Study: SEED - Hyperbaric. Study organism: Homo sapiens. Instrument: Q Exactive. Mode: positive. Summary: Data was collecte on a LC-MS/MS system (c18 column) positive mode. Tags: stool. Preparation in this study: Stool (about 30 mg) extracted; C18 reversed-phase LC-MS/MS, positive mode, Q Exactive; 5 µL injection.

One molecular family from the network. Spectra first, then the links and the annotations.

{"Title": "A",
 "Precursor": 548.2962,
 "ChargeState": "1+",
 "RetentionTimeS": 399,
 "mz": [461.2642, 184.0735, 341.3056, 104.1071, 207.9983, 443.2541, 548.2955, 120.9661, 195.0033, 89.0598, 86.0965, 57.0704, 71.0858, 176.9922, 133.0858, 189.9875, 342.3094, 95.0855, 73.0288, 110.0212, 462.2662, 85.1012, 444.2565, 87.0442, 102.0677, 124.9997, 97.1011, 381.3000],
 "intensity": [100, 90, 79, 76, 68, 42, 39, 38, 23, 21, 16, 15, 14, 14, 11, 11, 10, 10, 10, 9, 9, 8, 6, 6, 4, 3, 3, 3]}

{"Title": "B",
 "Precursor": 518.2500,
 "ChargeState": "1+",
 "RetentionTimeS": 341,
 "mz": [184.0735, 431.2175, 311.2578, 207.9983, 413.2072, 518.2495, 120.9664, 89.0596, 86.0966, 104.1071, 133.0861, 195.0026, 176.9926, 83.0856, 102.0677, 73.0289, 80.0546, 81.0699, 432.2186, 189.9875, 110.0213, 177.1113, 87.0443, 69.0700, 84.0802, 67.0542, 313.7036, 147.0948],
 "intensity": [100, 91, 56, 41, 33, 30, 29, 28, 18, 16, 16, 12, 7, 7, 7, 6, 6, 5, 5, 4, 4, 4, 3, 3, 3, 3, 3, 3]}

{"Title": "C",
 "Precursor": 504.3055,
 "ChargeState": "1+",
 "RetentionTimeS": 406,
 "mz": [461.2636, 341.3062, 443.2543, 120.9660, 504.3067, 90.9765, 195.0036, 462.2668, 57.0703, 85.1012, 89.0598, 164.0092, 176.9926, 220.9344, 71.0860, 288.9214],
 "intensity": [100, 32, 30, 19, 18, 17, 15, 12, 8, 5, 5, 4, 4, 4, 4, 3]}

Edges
A = C +CO2 (43.9907)
A = B +C2H6 (30.0462)

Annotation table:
C: Main product ions: 461.2636 C21H43NaO7P+, 341.3062 C21H41O3+. Level 3: C23H48NO7P | [M+Na]+ | LPE 18:0 or isomer. (lysophosphatidylethanolamine)
A: Propagated from C (+CO2): C24H48NO9P as [M+Na]+. Likely change: a carboxyl group added.
B: The ion is C22H42NNaO9P+. Class: Glycerophospholipids.
